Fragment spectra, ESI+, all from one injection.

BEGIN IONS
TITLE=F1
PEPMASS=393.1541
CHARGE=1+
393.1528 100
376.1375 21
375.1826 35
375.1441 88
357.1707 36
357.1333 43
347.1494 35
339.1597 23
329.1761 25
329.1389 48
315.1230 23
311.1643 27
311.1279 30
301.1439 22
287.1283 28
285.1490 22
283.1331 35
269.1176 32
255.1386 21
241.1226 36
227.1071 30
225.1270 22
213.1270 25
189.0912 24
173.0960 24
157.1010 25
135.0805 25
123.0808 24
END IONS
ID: The ion is C20H25O8+. Estimated probability 1.00. RT 5.2 min.
Fragment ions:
123.0808 C8H11O+
157.1010 C12H13+
173.0960 C12H13O+
189.0912 C12H13O2+
213.1270 C15H17O+
225.1270 C16H17O+
227.1071 C15H15O2+
241.1226 C16H17O2+
255.1386 C17H19O2+
269.1176 C17H17O3+
283.1331 C18H19O3+
285.1490 C18H21O3+
287.1283 C17H19O4+
301.1439 C18H21O4+ (C2H4O4 lost)
311.1279 C19H19O4+ (CH6O4 lost)
315.1230 C18H19O5+ (C2H6O3 lost)
329.1389 C19H21O5+ (CH2O2 + H2O lost)
347.1494 C19H23O6+ (CH2O2 lost)
357.1333 C20H21O6+ (2 H2O lost)
375.1441 C20H23O7+ (H2O lost)
393.1528 precursor

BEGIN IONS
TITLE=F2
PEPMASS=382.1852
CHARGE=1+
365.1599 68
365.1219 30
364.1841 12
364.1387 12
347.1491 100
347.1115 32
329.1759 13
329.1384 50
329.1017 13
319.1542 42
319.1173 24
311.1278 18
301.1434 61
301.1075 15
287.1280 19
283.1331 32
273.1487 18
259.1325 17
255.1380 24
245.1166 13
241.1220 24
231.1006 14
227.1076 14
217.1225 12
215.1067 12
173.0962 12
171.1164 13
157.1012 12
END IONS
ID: Ion C19H28NO7+, likely [M+NH4]+ of C19H24O7; structure open. Estimated probability 0.97. RT 5.3 min.
Fragment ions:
157.1012 C12H13+
171.1164 C13H15+
173.0962 C12H13O+
215.1067 C14H15O2+
217.1225 C14H17O2+
241.1220 C16H17O2+
255.1380 C17H19O2+
259.1325 C16H19O3+
273.1487 C17H21O3+
283.1331 C18H19O3+ (CH9NO4 lost)
287.1280 C17H19O4+ (C2H9NO3 lost)
301.1075 C17H17O5+ (C2H11NO2 lost)
301.1434 C18H21O4+ (CH7NO3 lost)
311.1278 C19H19O4+ (H9NO3 lost)
319.1173 C17H19O6+ (C2H9NO lost)
319.1542 C18H23O5+ (CH5NO2 lost)
329.1384 C19H21O5+ (2 H2O + NH3 lost)
347.1491 C19H23O6+ (H2O + NH3 lost)
365.1599 C19H25O7+ (NH3 lost)

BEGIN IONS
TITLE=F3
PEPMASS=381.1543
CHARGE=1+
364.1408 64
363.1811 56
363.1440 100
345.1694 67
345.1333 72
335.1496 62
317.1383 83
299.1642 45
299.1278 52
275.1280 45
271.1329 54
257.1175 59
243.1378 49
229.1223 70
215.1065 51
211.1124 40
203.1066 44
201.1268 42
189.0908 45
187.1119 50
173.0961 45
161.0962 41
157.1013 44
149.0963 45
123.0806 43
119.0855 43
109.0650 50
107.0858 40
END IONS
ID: The ion is C19H25O8+. Estimated probability 0.99. RT 5.3 min.
Fragment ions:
107.0858 C8H11+
109.0650 C7H9O+
119.0855 C9H11+
123.0806 C8H11O+
149.0963 C10H13O+
157.1013 C12H13+
161.0962 C11H13O+
173.0961 C12H13O+
187.1119 C13H15O+
189.0908 C12H13O2+
201.1268 C14H17O+
203.1066 C13H15O2+
211.1124 C15H15O+
215.1065 C14H15O2+
229.1223 C15H17O2+
243.1378 C16H19O2+
257.1175 C16H17O3+
271.1329 C17H19O3+
275.1280 C16H19O4+
299.1278 C18H19O4+ (CH6O4 lost)
317.1383 C18H21O5+ (CH2O2 + H2O lost)
335.1496 C18H23O6+ (CH2O2 lost)
345.1333 C19H21O6+ (2 H2O lost)
363.1440 C19H23O7+ (H2O lost)

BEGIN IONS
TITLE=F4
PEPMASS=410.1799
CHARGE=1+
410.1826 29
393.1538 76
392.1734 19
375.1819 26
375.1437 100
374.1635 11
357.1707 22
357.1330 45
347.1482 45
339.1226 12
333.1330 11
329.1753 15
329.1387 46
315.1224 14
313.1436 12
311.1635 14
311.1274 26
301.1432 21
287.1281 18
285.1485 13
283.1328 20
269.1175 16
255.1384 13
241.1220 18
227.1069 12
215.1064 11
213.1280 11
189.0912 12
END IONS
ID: Ion C20H28NO8+, likely [M+NH4]+ of C20H24O8; structure open. Estimated probability 0.95. RT 5.3 min.
Fragment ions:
189.0912 C12H13O2+
213.1280 C15H17O+
215.1064 C14H15O2+
227.1069 C15H15O2+
241.1220 C16H17O2+
255.1384 C17H19O2+
269.1175 C17H17O3+
283.1328 C18H19O3+
285.1485 C18H21O3+
287.1281 C17H19O4+
301.1432 C18H21O4+
311.1274 C19H19O4+ (CH9NO4 lost)
313.1436 C19H21O4+ (CH7NO4 lost)
315.1224 C18H19O5+ (C2H9NO3 lost)
329.1387 C19H21O5+ (CH7NO3 lost)
333.1330 C18H21O6+ (C2H7NO2 lost)
339.1226 C20H19O5+ (H9NO3 lost)
357.1330 C20H21O6+ (2 H2O + NH3 lost)
375.1437 C20H23O7+ (H2O + NH3 lost)
393.1538 C20H25O8+ (NH3 lost)
410.1826 precursor

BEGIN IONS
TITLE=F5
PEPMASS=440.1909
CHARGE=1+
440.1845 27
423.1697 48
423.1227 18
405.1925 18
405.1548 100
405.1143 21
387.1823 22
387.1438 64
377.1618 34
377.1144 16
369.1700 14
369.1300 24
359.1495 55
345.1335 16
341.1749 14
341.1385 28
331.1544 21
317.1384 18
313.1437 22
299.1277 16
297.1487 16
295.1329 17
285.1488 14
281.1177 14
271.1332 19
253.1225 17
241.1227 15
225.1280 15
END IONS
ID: Ion C21H30NO9+, likely [M+NH4]+ of C21H26O9; structure open. Estimated probability 0.93. RT 5.2 min.
Fragment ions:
225.1280 C16H17O+
241.1227 C16H17O2+
271.1332 C17H19O3+
281.1177 C18H17O3+
285.1488 C18H21O3+
295.1329 C19H19O3+
297.1487 C19H21O3+
299.1277 C18H19O4+
313.1437 C19H21O4+
317.1384 C18H21O5+
331.1544 C19H23O5+
341.1385 C20H21O5+ (CH9NO4 lost)
345.1335 C19H21O6+ (C2H9NO3 lost)
359.1495 C20H23O6+ (CH7NO3 lost)
387.1438 C21H23O7+ (2 H2O + NH3 lost)
405.1548 C21H25O8+ (H2O + NH3 lost)

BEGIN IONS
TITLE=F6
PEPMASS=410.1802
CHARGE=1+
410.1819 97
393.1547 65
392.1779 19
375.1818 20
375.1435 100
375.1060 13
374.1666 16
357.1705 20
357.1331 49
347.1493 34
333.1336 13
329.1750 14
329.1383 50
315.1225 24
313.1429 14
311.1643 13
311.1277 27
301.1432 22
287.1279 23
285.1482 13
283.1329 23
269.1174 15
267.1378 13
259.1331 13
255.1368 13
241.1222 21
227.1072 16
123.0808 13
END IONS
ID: Ion C20H28NO8+, likely [M+NH4]+ of C20H24O8; structure open. Estimated probability 0.95. RT 5.1 min.
Fragment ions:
123.0808 C8H11O+
227.1072 C15H15O2+
241.1222 C16H17O2+
259.1331 C16H19O3+
267.1378 C18H19O2+
269.1174 C17H17O3+
283.1329 C18H19O3+
285.1482 C18H21O3+
287.1279 C17H19O4+
301.1432 C18H21O4+
311.1277 C19H19O4+ (CH9NO4 lost)
313.1429 C19H21O4+ (CH7NO4 lost)
315.1225 C18H19O5+ (C2H9NO3 lost)
329.1383 C19H21O5+ (CH7NO3 lost)
333.1336 C18H21O6+ (C2H7NO2 lost)
347.1493 C19H23O6+ (CH5NO2 lost)
357.1331 C20H21O6+ (2 H2O + NH3 lost)
375.1435 C20H23O7+ (H2O + NH3 lost)
393.1547 C20H25O8+ (NH3 lost)
410.1819 precursor

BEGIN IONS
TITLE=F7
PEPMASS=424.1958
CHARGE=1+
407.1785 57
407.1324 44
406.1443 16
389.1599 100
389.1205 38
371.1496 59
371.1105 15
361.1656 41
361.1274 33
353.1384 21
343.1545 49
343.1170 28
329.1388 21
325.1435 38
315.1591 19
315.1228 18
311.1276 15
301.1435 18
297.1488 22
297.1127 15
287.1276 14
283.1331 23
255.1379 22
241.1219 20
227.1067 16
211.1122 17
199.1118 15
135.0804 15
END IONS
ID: Ion C21H30NO8+, likely [M+NH4]+ of C21H26O8; structure open. Estimated probability 0.93. RT 5.3 min.
Fragment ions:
199.1118 C14H15O+
211.1122 C15H15O+
227.1067 C15H15O2+
241.1219 C16H17O2+
255.1379 C17H19O2+
283.1331 C18H19O3+
287.1276 C17H19O4+
297.1127 C18H17O4+
297.1488 C19H21O3+
301.1435 C18H21O4+
311.1276 C19H19O4+
315.1228 C18H19O5+
315.1591 C19H23O4+
325.1435 C20H21O4+ (CH9NO4 lost)
329.1388 C19H21O5+ (C2H9NO3 lost)
343.1170 C19H19O6+ (C2H11NO2 lost)
343.1545 C20H23O5+ (CH7NO3 lost)
353.1384 C21H21O5+ (H9NO3 lost)
361.1656 C20H25O6+ (CH5NO2 lost)
371.1496 C21H23O6+ (2 H2O + NH3 lost)
389.1599 C21H25O7+ (H2O + NH3 lost)

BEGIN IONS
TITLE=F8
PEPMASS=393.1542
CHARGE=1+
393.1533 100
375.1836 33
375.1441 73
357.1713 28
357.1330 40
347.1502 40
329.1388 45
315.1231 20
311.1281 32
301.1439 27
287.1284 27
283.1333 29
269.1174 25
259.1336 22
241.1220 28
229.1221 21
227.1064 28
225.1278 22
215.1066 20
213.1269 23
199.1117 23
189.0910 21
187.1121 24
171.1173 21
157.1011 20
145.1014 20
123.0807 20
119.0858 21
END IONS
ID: The ion is C20H25O8+. Estimated probability 1.00. RT 5.3 min.
Fragment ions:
119.0858 C9H11+
123.0807 C8H11O+
145.1014 C11H13+
157.1011 C12H13+
171.1173 C13H15+
187.1121 C13H15O+
189.0910 C12H13O2+
199.1117 C14H15O+
213.1269 C15H17O+
215.1066 C14H15O2+
225.1278 C16H17O+
227.1064 C15H15O2+
229.1221 C15H17O2+
241.1220 C16H17O2+
259.1336 C16H19O3+
269.1174 C17H17O3+
283.1333 C18H19O3+
287.1284 C17H19O4+
301.1439 C18H21O4+ (C2H4O4 lost)
311.1281 C19H19O4+ (CH6O4 lost)
315.1231 C18H19O5+ (C2H6O3 lost)
329.1388 C19H21O5+ (CH2O2 + H2O lost)
347.1502 C19H23O6+ (CH2O2 lost)
357.1330 C20H21O6+ (2 H2O lost)
375.1441 C20H23O7+ (H2O lost)
393.1533 precursor

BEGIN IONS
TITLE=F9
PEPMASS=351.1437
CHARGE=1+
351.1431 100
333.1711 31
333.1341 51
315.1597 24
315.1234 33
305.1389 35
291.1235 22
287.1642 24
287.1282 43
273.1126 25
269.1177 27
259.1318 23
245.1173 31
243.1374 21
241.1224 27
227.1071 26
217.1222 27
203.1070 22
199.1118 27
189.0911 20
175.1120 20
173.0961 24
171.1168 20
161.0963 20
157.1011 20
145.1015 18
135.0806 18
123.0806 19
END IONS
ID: The ion is C18H23O7+. Estimated probability 1.00. RT 5.2 min.
Fragment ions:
123.0806 C8H11O+
145.1015 C11H13+
157.1011 C12H13+
161.0963 C11H13O+
171.1168 C13H15+
173.0961 C12H13O+
175.1120 C12H15O+
189.0911 C12H13O2+
199.1118 C14H15O+
203.1070 C13H15O2+
217.1222 C14H17O2+
227.1071 C15H15O2+
241.1224 C16H17O2+
243.1374 C16H19O2+
245.1173 C15H17O3+
269.1177 C17H17O3+ (CH6O4 lost)
273.1126 C16H17O4+ (C2H6O3 lost)
287.1282 C17H19O4+ (CH2O2 + H2O lost)
291.1235 C16H19O5+ (C2H4O2 lost)
305.1389 C17H21O5+ (CH2O2 lost)
315.1234 C18H19O5+ (2 H2O lost)
333.1341 C18H21O6+ (H2O lost)
351.1431 precursor

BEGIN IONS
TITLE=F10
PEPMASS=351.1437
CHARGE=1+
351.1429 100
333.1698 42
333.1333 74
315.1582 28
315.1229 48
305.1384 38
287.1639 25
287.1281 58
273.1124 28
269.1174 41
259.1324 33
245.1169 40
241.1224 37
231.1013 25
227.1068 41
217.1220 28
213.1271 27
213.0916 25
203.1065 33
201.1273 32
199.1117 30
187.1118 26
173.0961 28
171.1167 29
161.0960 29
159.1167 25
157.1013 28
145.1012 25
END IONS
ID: The ion is C18H23O7+. Estimated probability 1.00. RT 5.3 min.
Fragment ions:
145.1012 C11H13+
157.1013 C12H13+
159.1167 C12H15+
161.0960 C11H13O+
171.1167 C13H15+
173.0961 C12H13O+
187.1118 C13H15O+
199.1117 C14H15O+
201.1273 C14H17O+
203.1065 C13H15O2+
213.0916 C14H13O2+
213.1271 C15H17O+
217.1220 C14H17O2+
227.1068 C15H15O2+
231.1013 C14H15O3+
241.1224 C16H17O2+
245.1169 C15H17O3+
259.1324 C16H19O3+ (C2H4O4 lost)
269.1174 C17H17O3+ (CH6O4 lost)
273.1124 C16H17O4+ (C2H6O3 lost)
287.1281 C17H19O4+ (CH2O2 + H2O lost)
305.1384 C17H21O5+ (CH2O2 lost)
315.1229 C18H19O5+ (2 H2O lost)
333.1333 C18H21O6+ (H2O lost)
351.1429 precursor

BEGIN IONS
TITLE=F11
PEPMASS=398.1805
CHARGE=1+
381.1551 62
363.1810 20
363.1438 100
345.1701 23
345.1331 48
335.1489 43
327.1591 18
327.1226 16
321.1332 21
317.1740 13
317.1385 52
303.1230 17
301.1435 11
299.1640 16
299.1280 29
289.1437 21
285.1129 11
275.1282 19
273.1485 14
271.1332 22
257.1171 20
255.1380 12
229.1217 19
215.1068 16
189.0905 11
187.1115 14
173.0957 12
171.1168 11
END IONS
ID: Ion C19H28NO8+, likely [M+NH4]+ of C19H24O8; structure open. Estimated probability 0.98. RT 5.3 min.
Fragment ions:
171.1168 C13H15+
173.0957 C12H13O+
187.1115 C13H15O+
189.0905 C12H13O2+
215.1068 C14H15O2+
229.1217 C15H17O2+
255.1380 C17H19O2+
257.1171 C16H17O3+
271.1332 C17H19O3+
273.1485 C17H21O3+
275.1282 C16H19O4+
285.1129 C17H17O4+
289.1437 C17H21O4+
299.1280 C18H19O4+ (CH9NO4 lost)
301.1435 C18H21O4+ (CH7NO4 lost)
303.1230 C17H19O5+ (C2H9NO3 lost)
317.1385 C18H21O5+ (CH7NO3 lost)
321.1332 C17H21O6+ (C2H7NO2 lost)
327.1226 C19H19O5+ (H9NO3 lost)
335.1489 C18H23O6+ (CH5NO2 lost)
345.1331 C19H21O6+ (2 H2O + NH3 lost)
363.1438 C19H23O7+ (H2O + NH3 lost)
381.1551 C19H25O8+ (NH3 lost)

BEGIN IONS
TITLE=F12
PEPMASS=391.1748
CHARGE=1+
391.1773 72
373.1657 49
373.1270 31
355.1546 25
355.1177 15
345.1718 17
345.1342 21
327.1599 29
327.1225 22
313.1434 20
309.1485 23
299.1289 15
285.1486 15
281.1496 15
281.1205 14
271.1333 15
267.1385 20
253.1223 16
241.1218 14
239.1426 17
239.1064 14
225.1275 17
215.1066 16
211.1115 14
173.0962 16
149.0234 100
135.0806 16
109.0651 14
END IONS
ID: Ion C21H27O7+, likely [M+H]+ of C21H26O7; structure open. Estimated probability 0.90. RT 5.3 min.
Fragment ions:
109.0651 C7H9O+
149.0234 C8H5O3+
173.0962 C12H13O+
211.1115 C15H15O+
215.1066 C14H15O2+
225.1275 C16H17O+
239.1064 C16H15O2+
239.1426 C17H19O+
241.1218 C16H17O2+
253.1223 C17H17O2+
267.1385 C18H19O2+
271.1333 C17H19O3+
285.1486 C18H21O3+
299.1289 C18H19O4+ (C3H8O3 lost)
309.1485 C20H21O3+ (CH6O4 lost)
313.1434 C19H21O4+ (C2H6O3 lost)
327.1225 C19H19O5+ (C2H8O2 lost)
327.1599 C20H23O4+ (CH2O2 + H2O lost)
345.1342 C19H21O6+ (C2H6O lost)
355.1546 C21H23O5+ (2 H2O lost)
373.1657 C21H25O6+ (H2O lost)
391.1773 precursor

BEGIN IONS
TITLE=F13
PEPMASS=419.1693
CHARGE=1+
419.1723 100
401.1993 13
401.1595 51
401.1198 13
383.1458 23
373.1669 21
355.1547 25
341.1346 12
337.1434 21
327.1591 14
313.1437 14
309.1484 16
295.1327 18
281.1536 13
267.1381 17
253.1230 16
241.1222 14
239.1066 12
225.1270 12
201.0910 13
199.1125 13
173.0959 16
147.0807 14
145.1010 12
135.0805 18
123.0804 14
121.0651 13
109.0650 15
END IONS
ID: The ion is C22H27O8+. Estimated probability 0.93. RT 5.2 min.
Fragment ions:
109.0650 C7H9O+
121.0651 C8H9O+
123.0804 C8H11O+
145.1010 C11H13+
147.0807 C10H11O+
173.0959 C12H13O+
199.1125 C14H15O+
201.0910 C13H13O2+
225.1270 C16H17O+
239.1066 C16H15O2+
241.1222 C16H17O2+
253.1230 C17H17O2+
267.1381 C18H19O2+
281.1536 C19H21O2+
295.1327 C19H19O3+
309.1484 C20H21O3+
313.1437 C19H21O4+
327.1591 C20H23O4+ (C2H4O4 lost)
337.1434 C21H21O4+ (CH6O4 lost)
355.1547 C21H23O5+ (CH2O2 + H2O lost)
401.1595 C22H25O7+ (H2O lost)
419.1723 precursor

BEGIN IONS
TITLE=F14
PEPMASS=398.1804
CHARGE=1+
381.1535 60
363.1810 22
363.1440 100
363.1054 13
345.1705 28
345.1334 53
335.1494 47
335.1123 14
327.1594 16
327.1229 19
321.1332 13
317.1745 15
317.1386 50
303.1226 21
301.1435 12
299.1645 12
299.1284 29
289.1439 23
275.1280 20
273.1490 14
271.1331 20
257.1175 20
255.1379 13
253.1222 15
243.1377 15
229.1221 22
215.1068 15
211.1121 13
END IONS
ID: Ion C19H28NO8+, likely [M+NH4]+ of C19H24O8; structure open. Estimated probability 0.98. RT 5.2 min.
Fragment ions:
211.1121 C15H15O+
215.1068 C14H15O2+
229.1221 C15H17O2+
243.1377 C16H19O2+
253.1222 C17H17O2+
255.1379 C17H19O2+
257.1175 C16H17O3+
271.1331 C17H19O3+
273.1490 C17H21O3+
275.1280 C16H19O4+
289.1439 C17H21O4+
299.1284 C18H19O4+ (CH9NO4 lost)
301.1435 C18H21O4+ (CH7NO4 lost)
303.1226 C17H19O5+ (C2H9NO3 lost)
317.1386 C18H21O5+ (CH7NO3 lost)
321.1332 C17H21O6+ (C2H7NO2 lost)
327.1229 C19H19O5+ (H9NO3 lost)
335.1123 C17H19O7+ (C2H9NO lost)
335.1494 C18H23O6+ (CH5NO2 lost)
345.1334 C19H21O6+ (2 H2O + NH3 lost)
363.1440 C19H23O7+ (H2O + NH3 lost)

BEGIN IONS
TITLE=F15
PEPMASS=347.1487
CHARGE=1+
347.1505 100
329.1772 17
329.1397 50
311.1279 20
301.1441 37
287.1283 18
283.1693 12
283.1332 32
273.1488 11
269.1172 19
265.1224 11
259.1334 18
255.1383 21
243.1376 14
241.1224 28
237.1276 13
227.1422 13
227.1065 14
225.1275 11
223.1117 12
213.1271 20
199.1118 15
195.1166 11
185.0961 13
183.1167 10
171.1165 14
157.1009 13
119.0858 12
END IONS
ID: The ion is C19H23O6+. Estimated probability 1.00. RT 5.3 min.
Fragment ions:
119.0858 C9H11+
157.1009 C12H13+
171.1165 C13H15+
183.1167 C14H15+
185.0961 C13H13O+
195.1166 C15H15+
199.1118 C14H15O+
213.1271 C15H17O+
223.1117 C16H15O+
225.1275 C16H17O+
227.1065 C15H15O2+
237.1276 C17H17O+
241.1224 C16H17O2+
243.1376 C16H19O2+
255.1383 C17H19O2+ (C2H4O4 lost)
259.1334 C16H19O3+ (C3H4O3 lost)
265.1224 C18H17O2+ (CH6O4 lost)
269.1172 C17H17O3+ (C2H6O3 lost)
273.1488 C17H21O3+ (C2H2O3 lost)
283.1332 C18H19O3+ (CH2O2 + H2O lost)
287.1283 C17H19O4+ (C2H4O2 lost)
301.1441 C18H21O4+ (CH2O2 lost)
311.1279 C19H19O4+ (2 H2O lost)
329.1397 C19H21O5+ (H2O lost)
347.1505 precursor

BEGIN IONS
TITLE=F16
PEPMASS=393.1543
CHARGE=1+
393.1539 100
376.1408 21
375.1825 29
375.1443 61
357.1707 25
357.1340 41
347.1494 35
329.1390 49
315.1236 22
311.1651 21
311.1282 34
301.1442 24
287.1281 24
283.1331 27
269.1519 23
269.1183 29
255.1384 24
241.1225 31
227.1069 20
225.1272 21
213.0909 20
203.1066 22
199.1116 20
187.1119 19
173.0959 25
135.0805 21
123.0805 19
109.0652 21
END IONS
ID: The ion is C20H25O8+. Estimated probability 1.00. RT 5.1 min.
Fragment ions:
109.0652 C7H9O+
123.0805 C8H11O+
173.0959 C12H13O+
187.1119 C13H15O+
199.1116 C14H15O+
203.1066 C13H15O2+
213.0909 C14H13O2+
225.1272 C16H17O+
227.1069 C15H15O2+
241.1225 C16H17O2+
255.1384 C17H19O2+
269.1183 C17H17O3+
283.1331 C18H19O3+
287.1281 C17H19O4+
301.1442 C18H21O4+ (C2H4O4 lost)
311.1282 C19H19O4+ (CH6O4 lost)
315.1236 C18H19O5+ (C2H6O3 lost)
329.1390 C19H21O5+ (CH2O2 + H2O lost)
347.1494 C19H23O6+ (CH2O2 lost)
357.1340 C20H21O6+ (2 H2O lost)
375.1443 C20H23O7+ (H2O lost)
393.1539 precursor

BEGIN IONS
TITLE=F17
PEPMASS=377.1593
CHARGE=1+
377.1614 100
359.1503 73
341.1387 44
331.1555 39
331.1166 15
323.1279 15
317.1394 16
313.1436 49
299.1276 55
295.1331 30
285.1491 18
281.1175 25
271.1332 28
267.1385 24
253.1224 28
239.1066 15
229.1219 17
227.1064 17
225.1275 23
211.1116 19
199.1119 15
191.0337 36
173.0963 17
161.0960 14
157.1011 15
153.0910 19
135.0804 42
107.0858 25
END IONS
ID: The ion is C20H25O7+. Estimated probability 1.00. RT 5.2 min.
Fragment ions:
107.0858 C8H11+
153.0910 C9H13O2+
157.1011 C12H13+
161.0960 C11H13O+
173.0963 C12H13O+
191.0337 C10H7O4+
199.1119 C14H15O+
211.1116 C15H15O+
225.1275 C16H17O+
227.1064 C15H15O2+
229.1219 C15H17O2+
239.1066 C16H15O2+
253.1224 C17H17O2+
267.1385 C18H19O2+
271.1332 C17H19O3+
281.1175 C18H17O3+ (C2H8O4 lost)
285.1491 C18H21O3+ (C2H4O4 lost)
295.1331 C19H19O3+ (CH6O4 lost)
299.1276 C18H19O4+ (C2H6O3 lost)
313.1436 C19H21O4+ (CH2O2 + H2O lost)
317.1394 C18H21O5+ (C2H4O2 lost)
323.1279 C20H19O4+ (3 H2O lost)
331.1555 C19H23O5+ (CH2O2 lost)
341.1387 C20H21O5+ (2 H2O lost)
359.1503 C20H23O6+ (H2O lost)
377.1614 precursor

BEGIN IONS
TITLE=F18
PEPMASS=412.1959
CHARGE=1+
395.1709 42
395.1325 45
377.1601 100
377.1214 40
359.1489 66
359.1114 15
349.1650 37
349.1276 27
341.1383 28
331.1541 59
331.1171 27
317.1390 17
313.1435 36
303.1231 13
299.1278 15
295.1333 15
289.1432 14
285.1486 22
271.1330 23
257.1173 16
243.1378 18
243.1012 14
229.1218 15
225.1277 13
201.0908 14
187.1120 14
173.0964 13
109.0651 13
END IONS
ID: Ion C20H30NO8+, likely [M+NH4]+ of C20H26O8; structure open. Estimated probability 0.94. RT 5.3 min.
Fragment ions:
109.0651 C7H9O+
173.0964 C12H13O+
187.1120 C13H15O+
201.0908 C13H13O2+
225.1277 C16H17O+
229.1218 C15H17O2+
243.1378 C16H19O2+
271.1330 C17H19O3+
285.1486 C18H21O3+
289.1432 C17H21O4+
295.1333 C19H19O3+
299.1278 C18H19O4+
303.1231 C17H19O5+
313.1435 C19H21O4+ (CH9NO4 lost)
317.1390 C18H21O5+ (C2H9NO3 lost)
331.1171 C18H19O6+ (C2H11NO2 lost)
331.1541 C19H23O5+ (CH7NO3 lost)
341.1383 C20H21O5+ (H9NO3 lost)
349.1276 C18H21O7+ (C2H9NO lost)
349.1650 C19H25O6+ (CH5NO2 lost)
359.1489 C20H23O6+ (2 H2O + NH3 lost)
377.1601 C20H25O7+ (H2O + NH3 lost)
395.1709 C20H27O8+ (NH3 lost)

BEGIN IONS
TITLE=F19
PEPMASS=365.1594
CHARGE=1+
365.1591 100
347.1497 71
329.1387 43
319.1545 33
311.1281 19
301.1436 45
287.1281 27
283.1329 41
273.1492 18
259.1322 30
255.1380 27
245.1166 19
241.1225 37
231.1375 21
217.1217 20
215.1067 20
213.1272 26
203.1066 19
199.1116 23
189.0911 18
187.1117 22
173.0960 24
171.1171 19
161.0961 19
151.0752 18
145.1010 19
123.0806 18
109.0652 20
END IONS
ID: The ion is C19H25O7+. Estimated probability 1.00. RT 5.1 min.
Fragment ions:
109.0652 C7H9O+
123.0806 C8H11O+
145.1010 C11H13+
151.0752 C9H11O2+
161.0961 C11H13O+
171.1171 C13H15+
173.0960 C12H13O+
187.1117 C13H15O+
189.0911 C12H13O2+
199.1116 C14H15O+
203.1066 C13H15O2+
213.1272 C15H17O+
215.1067 C14H15O2+
217.1217 C14H17O2+
231.1375 C15H19O2+
241.1225 C16H17O2+
255.1380 C17H19O2+
273.1492 C17H21O3+ (C2H4O4 lost)
283.1329 C18H19O3+ (CH6O4 lost)
287.1281 C17H19O4+ (C2H6O3 lost)
301.1436 C18H21O4+ (CH2O2 + H2O lost)
311.1281 C19H19O4+ (3 H2O lost)
319.1545 C18H23O5+ (CH2O2 lost)
329.1387 C19H21O5+ (2 H2O lost)
347.1497 C19H23O6+ (H2O lost)
365.1591 precursor

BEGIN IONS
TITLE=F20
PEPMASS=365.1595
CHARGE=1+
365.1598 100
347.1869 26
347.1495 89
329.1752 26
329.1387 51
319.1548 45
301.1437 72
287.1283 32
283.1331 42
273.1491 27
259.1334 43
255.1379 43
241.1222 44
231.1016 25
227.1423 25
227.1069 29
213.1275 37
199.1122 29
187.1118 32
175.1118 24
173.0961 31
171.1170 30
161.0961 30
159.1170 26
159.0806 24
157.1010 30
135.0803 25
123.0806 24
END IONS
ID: The ion is C19H25O7+. Estimated probability 1.00. RT 5.2 min.
Fragment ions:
123.0806 C8H11O+
157.1010 C12H13+
159.0806 C11H11O+
159.1170 C12H15+
161.0961 C11H13O+
171.1170 C13H15+
173.0961 C12H13O+
175.1118 C12H15O+
187.1118 C13H15O+
199.1122 C14H15O+
213.1275 C15H17O+
227.1069 C15H15O2+
231.1016 C14H15O3+
241.1222 C16H17O2+
255.1379 C17H19O2+
259.1334 C16H19O3+
273.1491 C17H21O3+ (C2H4O4 lost)
283.1331 C18H19O3+ (CH6O4 lost)
287.1283 C17H19O4+ (C2H6O3 lost)
301.1437 C18H21O4+ (CH2O2 + H2O lost)
319.1548 C18H23O5+ (CH2O2 lost)
329.1387 C19H21O5+ (2 H2O lost)
347.1495 C19H23O6+ (H2O lost)
365.1598 precursor

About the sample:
Source given for the study: environmental samples
Mass spectrometer: Q Exactive
Preparation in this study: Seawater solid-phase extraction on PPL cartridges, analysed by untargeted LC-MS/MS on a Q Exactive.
Extract: PPL solid-phase extraction
Material: coastal sea water DOM
Data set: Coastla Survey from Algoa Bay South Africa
